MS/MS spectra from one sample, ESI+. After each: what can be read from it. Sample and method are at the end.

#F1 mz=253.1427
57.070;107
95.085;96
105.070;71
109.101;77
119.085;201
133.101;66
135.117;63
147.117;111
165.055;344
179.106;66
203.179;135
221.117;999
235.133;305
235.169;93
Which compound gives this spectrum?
C14H21O4+; most likely C14H20O4 as [M+H]+. No structure assigned. RT = 18.7 min.
Annotated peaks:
235.133 C14H19O3+
221.117 C13H17O3+
179.106 C11H15O2+
165.055 C9H9O3+
147.117 C11H15+
135.117 C10H15+
133.101 C10H13+
119.085 C9H11+
109.101 C8H13+
105.070 C8H9+
95.085 C7H11+
57.070 C4H9+

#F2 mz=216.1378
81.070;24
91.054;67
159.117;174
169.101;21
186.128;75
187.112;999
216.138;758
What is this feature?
The ion is C14H18NO+. RT = 18.5 min.
Annotated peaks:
216.138 precursor
187.112 C13H15O+
186.128 C13H16N+
159.117 C12H15+
91.054 C7H7+

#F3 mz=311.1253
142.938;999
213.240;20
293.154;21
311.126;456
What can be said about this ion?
Unknown. RT = 18.5 min

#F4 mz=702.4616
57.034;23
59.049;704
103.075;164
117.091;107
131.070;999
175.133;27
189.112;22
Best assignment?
C33H68NO14+; most likely C33H64O14 as [M+NH4]+. No structure assigned. Likely class: Carboxylic acids and derivatives. RT = 18.5 min.
Annotated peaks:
131.070 C6H11O3+
117.091 C6H13O2+
103.075 C5H11O2+
59.049 C3H7O+

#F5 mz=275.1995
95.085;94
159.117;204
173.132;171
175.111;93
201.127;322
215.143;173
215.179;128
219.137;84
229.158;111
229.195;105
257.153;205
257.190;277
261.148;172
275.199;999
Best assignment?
The ion is C18H27O2+. RT = 18.3 min.
Annotated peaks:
275.199 precursor
257.190 C18H25O+
229.195 C17H25+
229.158 C16H21O+
219.137 C14H19O2+
215.179 C16H23+
215.143 C15H19O+
201.127 C14H17O+
175.111 C12H15O+
173.132 C13H17+
159.117 C12H15+
95.085 C7H11+

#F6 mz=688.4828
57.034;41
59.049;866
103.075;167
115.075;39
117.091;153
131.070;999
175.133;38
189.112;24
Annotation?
C33H70NO13+; most likely C33H66O13 as [M+NH4]+. No structure assigned. Likely class: Organooxygen compounds. RT = 18.8 min.
Possible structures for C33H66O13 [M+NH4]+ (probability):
CC(O)COC(C)COC(C)COC(C)COC(C)COC(C)COC(C)COC(C)COC(C)COC(C)COC(C)C(=O)O (in silico): 0.10
CC(O)COC(C)COC(C)COC(C)COC(C)COC(C)COC(C)COC(C)COC(C)COC(C)COCCC(=O)O: 0.08
not listed: 0.82
Annotated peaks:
131.070 C6H11O3+
117.091 C6H13O2+
103.075 C5H11O2+
59.049 C3H7O+
57.034 C3H5O+

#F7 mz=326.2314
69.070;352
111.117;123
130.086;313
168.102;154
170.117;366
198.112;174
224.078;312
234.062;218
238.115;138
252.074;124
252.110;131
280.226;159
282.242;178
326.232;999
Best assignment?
The ion is C18H32NO4+. RT = 18.3 min.
Annotated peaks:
326.232 precursor
282.242 C17H32NO2+
280.226 C17H30NO2+
198.112 C10H16NO3+
170.117 C9H16NO2+
168.102 C9H14NO2+
130.086 C6H12NO2+
111.117 C8H15+
69.070 C5H9+

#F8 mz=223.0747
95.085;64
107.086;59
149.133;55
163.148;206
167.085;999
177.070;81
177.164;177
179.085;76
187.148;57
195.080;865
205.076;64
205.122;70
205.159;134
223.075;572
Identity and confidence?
The ion is C15H11O2+. RT = 18.3 min.
Annotated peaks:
223.075 precursor
195.080 C14H11O+
179.085 C14H11+
177.070 C14H9+
167.085 C13H11+

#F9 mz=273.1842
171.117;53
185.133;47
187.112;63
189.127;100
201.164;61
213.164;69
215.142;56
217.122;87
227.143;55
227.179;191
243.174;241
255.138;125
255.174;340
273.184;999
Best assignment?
The ion is C18H25O2+. RT = 18.6 min.
Annotated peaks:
273.184 precursor
255.174 C18H23O+
243.174 C17H23O+
227.179 C17H23+
227.143 C16H19O+
217.122 C14H17O2+
215.142 C15H19O+
213.164 C16H21+
201.164 C15H21+
189.127 C13H17O+
187.112 C13H15O+
185.133 C14H17+
171.117 C13H15+

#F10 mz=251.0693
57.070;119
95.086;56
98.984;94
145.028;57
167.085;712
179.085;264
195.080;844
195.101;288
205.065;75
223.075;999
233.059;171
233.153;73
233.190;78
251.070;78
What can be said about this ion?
C16H11O3+; most likely C16H10O3 as [M+H]+. No structure assigned. RT = 18.3 min.
Annotated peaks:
251.070 precursor
233.059 C16H9O2+
223.075 C15H11O2+
205.065 C15H9O+
195.080 C14H11O+
179.085 C14H11+
167.085 C13H11+
145.028 C9H5O2+

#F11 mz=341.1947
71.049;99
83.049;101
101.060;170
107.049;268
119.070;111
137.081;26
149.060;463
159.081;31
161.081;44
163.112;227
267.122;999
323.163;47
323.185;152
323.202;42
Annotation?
The ion is C18H29O6+. Likely class: Benzene and substituted derivatives. RT = 18.1 min.
Annotated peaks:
323.185 C18H27O5+
267.122 C14H19O5+
163.112 C11H15O+
161.081 C7H13O4+
149.060 C9H9O2+
119.070 C5H11O3+
107.049 C7H7O+
101.060 C5H9O2+
83.049 C5H7O+
71.049 C4H7O+

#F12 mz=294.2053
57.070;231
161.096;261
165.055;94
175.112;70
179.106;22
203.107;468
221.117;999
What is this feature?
The ion is C17H28NO3+. Likely class: Benzene and substituted derivatives. RT = 18.4 min.
Annotated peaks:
221.117 C13H17O3+
175.112 C12H15O+
165.055 C9H9O3+
161.096 C11H13O+
57.070 C4H9+

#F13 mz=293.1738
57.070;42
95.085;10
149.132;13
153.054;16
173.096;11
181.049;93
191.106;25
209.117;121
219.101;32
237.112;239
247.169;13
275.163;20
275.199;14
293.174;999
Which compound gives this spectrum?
C17H25O4+; most likely C17H24O4 as [M+H]+. No structure assigned. RT = 18.7 min.
Annotated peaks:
293.174 precursor
275.163 C17H23O3+
247.169 C16H23O2+
237.112 C13H17O4+
219.101 C13H15O3+
209.117 C12H17O3+
191.106 C12H15O2+
181.049 C9H9O4+
173.096 C12H13O+
153.054 C8H9O3+
149.132 C11H17+
95.085 C7H11+
57.070 C4H9+

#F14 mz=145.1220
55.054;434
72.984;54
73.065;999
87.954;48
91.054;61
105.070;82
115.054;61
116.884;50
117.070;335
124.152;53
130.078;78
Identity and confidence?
The ion is C8H17O2+. RT = 18.1 min.
Annotated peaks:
73.065 C4H9O+
55.054 C4H7+

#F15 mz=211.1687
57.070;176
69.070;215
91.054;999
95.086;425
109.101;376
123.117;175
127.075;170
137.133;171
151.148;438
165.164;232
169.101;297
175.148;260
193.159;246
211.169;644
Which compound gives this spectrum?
C13H23O2+; most likely C13H22O2 as [M+H]+. No structure assigned. RT = 18.5 min.
Annotated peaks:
211.169 precursor
193.159 C13H21O+
175.148 C13H19+
165.164 C12H21+
151.148 C11H19+
137.133 C10H17+
127.075 C7H11O2+
123.117 C9H15+
109.101 C8H13+
95.086 C7H11+
91.054 C7H7+
69.070 C5H9+
57.070 C4H9+

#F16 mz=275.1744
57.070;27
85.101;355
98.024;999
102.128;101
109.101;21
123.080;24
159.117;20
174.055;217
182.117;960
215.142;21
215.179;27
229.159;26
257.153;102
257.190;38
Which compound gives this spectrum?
C16H23N2O2+; most likely C16H22N2O2 as [M+H]+. No structure assigned. Likely class: Benzene and substituted derivatives. RT = 18.5 min.
Annotated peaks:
182.117 C10H16NO2+
174.055 C10H8NO2+
102.128 C6H16N+
98.024 C4H4NO2+
85.101 C6H13+

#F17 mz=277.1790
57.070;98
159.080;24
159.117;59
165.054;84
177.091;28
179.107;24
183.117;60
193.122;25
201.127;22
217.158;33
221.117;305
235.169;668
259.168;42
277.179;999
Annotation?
The ion is C17H25O3+. RT = 18.7 min.
Annotated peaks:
277.179 precursor
259.168 C17H23O2+
235.169 C15H23O2+
221.117 C13H17O3+
217.158 C15H21O+
183.117 C14H15+
177.091 C11H13O2+
165.054 C9H9O3+
159.117 C12H15+
57.070 C4H9+

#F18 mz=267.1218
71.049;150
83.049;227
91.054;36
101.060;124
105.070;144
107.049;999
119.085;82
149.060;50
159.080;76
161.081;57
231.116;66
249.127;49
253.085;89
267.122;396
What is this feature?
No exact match. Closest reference: Phomopsolid B, CC=C(C)C(=O)OC1C=CC(=O)OC1C=CC(O)C(C)O ([M+H-H2O]+ 279.1227), shifted by -12.0000 (-C). That gives C14H19O5+. The formula is firmer than the structure. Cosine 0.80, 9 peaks. RT = 18.1 min.
Annotated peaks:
267.122 precursor
149.060 C9H9O2+
107.049 C7H7O+
105.070 C8H9+
101.060 C5H9O2+
91.054 C7H7+
83.049 C5H7O+
71.049 C4H7O+

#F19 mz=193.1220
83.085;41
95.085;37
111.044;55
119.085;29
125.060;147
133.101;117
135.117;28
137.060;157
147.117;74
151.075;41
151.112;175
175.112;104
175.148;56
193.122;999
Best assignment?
The ion is C12H17O2+. RT = 18.0 min.
Annotated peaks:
193.122 precursor
175.112 C12H15O+
151.112 C10H15O+
151.075 C9H11O2+
147.117 C11H15+
137.060 C8H9O2+
135.117 C10H15+
133.101 C10H13+
125.060 C7H9O2+
119.085 C9H11+
111.044 C6H7O2+
95.085 C7H11+
83.085 C6H11+

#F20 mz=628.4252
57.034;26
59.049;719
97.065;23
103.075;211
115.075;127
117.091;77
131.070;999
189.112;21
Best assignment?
C30H62NO12+; most likely C30H58O12 as [M+NH4]+. No structure assigned. RT = 18.2 min.
Annotated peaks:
131.070 C6H11O3+
117.091 C6H13O2+
115.075 C6H11O2+
103.075 C5H11O2+
59.049 C3H7O+

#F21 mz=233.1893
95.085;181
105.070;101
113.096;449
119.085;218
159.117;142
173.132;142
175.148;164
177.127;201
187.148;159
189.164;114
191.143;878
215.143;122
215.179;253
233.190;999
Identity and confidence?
The ion is C16H25O+. RT = 18.7 min.
Annotated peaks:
233.190 precursor
215.179 C16H23+
191.143 C13H19O+
189.164 C14H21+
187.148 C14H19+
177.127 C12H17O+
175.148 C13H19+
173.132 C13H17+
159.117 C12H15+
119.085 C9H11+
113.096 C7H13O+
105.070 C8H9+
95.085 C7H11+

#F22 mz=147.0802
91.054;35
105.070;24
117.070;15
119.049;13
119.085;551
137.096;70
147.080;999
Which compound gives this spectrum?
The ion is C10H11O+. Likely class: Benzene and substituted derivatives. RT = 18.3 min.
Annotated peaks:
147.080 precursor
119.085 C9H11+
105.070 C8H9+
91.054 C7H7+

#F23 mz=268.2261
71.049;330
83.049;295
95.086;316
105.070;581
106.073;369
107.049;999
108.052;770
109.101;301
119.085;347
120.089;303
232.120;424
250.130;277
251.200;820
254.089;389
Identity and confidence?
The ion is C16H30NO2+. RT = 18.2 min.
Possible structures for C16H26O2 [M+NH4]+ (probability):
Sclareolide, CC1(C)CCCC2(C)C1CCC1(C)OC(=O)CC12: 0.11
C=C1CCC2C(C)(C)CCCC2(C)C1COC=O: 0.04
not listed: 0.85
Annotated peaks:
251.200 C16H27O2+
119.085 C9H11+
109.101 C8H13+
107.049 C7H7O+
105.070 C8H9+
95.086 C7H11+
83.049 C5H7O+
71.049 C4H7O+

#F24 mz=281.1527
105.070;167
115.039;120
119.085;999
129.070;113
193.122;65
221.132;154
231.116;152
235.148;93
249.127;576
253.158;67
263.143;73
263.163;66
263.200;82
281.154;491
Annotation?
The ion is C19H21O2+. RT = 18.3 min.
Annotated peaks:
281.154 precursor
263.143 C19H19O+
253.158 C18H21O+
249.127 C18H17O+
235.148 C18H19+
231.116 C18H15+
221.132 C17H17+
193.122 C12H17O2+
129.070 C10H9+
119.085 C9H11+
105.070 C8H9+

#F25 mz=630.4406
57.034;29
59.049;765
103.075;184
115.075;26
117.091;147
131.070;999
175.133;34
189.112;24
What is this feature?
C30H64NO12+; most likely C30H60O12 as [M+NH4]+. No structure assigned. RT = 18.4 min.
Possible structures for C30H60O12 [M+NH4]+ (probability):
CC(O)COC(C)COC(C)COC(C)COC(C)COC(C)COC(C)COC(C)COC(C)COC(C)C(=O)O (in silico): 0.11
CC(O)COC(C)COC(C)COC(C)COC(C)COC(C)COC(C)COC(C)COC(C)COCCC(=O)O: 0.04
not listed: 0.85
Annotated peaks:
131.070 C6H11O3+
117.091 C6H13O2+
103.075 C5H11O2+
59.049 C3H7O+

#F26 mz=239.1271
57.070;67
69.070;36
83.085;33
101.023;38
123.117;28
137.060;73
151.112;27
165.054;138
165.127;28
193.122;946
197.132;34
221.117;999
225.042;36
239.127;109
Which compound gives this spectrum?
C13H19O4+; most likely C13H18O4 as [M+H]+. No structure assigned. RT = 18.6 min.
Annotated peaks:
239.127 precursor
221.117 C13H17O3+
193.122 C12H17O2+
165.054 C9H9O3+
137.060 C8H9O2+
57.070 C4H9+

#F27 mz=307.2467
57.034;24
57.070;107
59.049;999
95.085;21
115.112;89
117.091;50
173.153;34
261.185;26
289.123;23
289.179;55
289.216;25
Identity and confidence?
C16H35O5+; most likely C16H34O5 as [M+H]+. No structure assigned. Likely class: Organooxygen compounds. RT = 18.2 min.
Possible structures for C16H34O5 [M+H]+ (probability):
CCCCOCC(C)OCC(C)OCC(C)OCC(C)O: 0.30
3-[3-[3-(3-butoxypropoxy)propoxy]propoxy]propan-1-ol, CCCCOCCCOCCCOCCCOCCCO: 0.24
2-[2-[2-(2-butoxypropoxy)propoxy]propoxy]propan-1-ol, CCCCOC(C)COC(C)COC(C)COC(C)CO: 0.05
not listed: 0.41
Annotated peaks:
117.091 C6H13O2+
115.112 C7H15O+
59.049 C3H7O+
57.070 C4H9+

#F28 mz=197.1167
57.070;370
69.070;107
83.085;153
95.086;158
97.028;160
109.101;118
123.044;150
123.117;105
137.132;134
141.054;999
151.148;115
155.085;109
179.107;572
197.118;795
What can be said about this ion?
The ion is C11H17O3+. RT = 18.1 min.
Annotated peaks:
197.118 precursor
179.107 C11H15O2+
141.054 C7H9O3+
123.117 C9H15+
123.044 C7H7O2+
109.101 C8H13+
97.028 C5H5O2+
95.086 C7H11+
83.085 C6H11+
69.070 C5H9+
57.070 C4H9+

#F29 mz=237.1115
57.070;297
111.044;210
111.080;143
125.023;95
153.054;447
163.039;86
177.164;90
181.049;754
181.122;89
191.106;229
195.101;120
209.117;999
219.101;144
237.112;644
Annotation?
The ion is C13H17O4+. RT = 18.7 min.
Annotated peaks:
237.112 precursor
219.101 C13H15O3+
209.117 C12H17O3+
195.101 C11H15O3+
191.106 C12H15O2+
181.122 C11H17O2+
181.049 C9H9O4+
163.039 C9H7O3+
153.054 C8H9O3+
125.023 C6H5O3+
111.080 C7H11O+
111.044 C6H7O2+
57.070 C4H9+

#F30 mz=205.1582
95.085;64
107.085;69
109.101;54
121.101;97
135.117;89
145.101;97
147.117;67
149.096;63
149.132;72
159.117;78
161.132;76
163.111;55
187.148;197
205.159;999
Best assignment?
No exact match. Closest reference: b-Caryophyllene oxide, C=C1CCC2OC2(C)CCC2C1CC2(C)C ([M+H]+ 221.1900), shifted by -16.0313 (-CH4). So [M+H]+ of C14H20O. The formula is firmer than the structure. RT = 18.6 min.
Annotated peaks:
205.159 precursor
187.148 C14H19+
163.111 C11H15O+
161.132 C12H17+
159.117 C12H15+
149.132 C11H17+
149.096 C10H13O+
147.117 C11H15+
145.101 C11H13+
135.117 C10H15+
121.101 C9H13+
109.101 C8H13+
107.085 C8H11+
95.085 C7H11+

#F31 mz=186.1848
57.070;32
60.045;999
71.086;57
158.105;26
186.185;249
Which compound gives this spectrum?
C11H24NO+; most likely C11H23NO as [M+H]+. No structure assigned. RT = 18.1 min.
Annotated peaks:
186.185 precursor
71.086 C5H11+
60.045 C2H6NO+

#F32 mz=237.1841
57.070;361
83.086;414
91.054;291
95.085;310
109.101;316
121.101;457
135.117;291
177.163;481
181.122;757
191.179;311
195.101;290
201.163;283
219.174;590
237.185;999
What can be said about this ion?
C15H25O2+; most likely C15H24O2 as [M+H]+. No structure assigned. RT = 18.4 min.
Annotated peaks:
237.185 precursor
219.174 C15H23O+
201.163 C15H21+
191.179 C14H23+
181.122 C11H17O2+
177.163 C13H21+
135.117 C10H15+
121.101 C9H13+
109.101 C8H13+
95.085 C7H11+
91.054 C7H7+
83.086 C6H11+
57.070 C4H9+

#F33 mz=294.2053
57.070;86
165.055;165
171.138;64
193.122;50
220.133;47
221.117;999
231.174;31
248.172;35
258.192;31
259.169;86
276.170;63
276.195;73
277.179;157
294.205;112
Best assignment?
The ion is C17H28NO3+. RT = 18.0 min.
Annotated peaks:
294.205 precursor
277.179 C17H25O3+
276.195 C17H26NO2+
259.169 C17H23O2+
221.117 C13H17O3+
220.133 C13H18NO2+
193.122 C12H17O2+
171.138 C10H19O2+
165.055 C9H9O3+
57.070 C4H9+

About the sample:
Acquired on: Q Exactive HF
Study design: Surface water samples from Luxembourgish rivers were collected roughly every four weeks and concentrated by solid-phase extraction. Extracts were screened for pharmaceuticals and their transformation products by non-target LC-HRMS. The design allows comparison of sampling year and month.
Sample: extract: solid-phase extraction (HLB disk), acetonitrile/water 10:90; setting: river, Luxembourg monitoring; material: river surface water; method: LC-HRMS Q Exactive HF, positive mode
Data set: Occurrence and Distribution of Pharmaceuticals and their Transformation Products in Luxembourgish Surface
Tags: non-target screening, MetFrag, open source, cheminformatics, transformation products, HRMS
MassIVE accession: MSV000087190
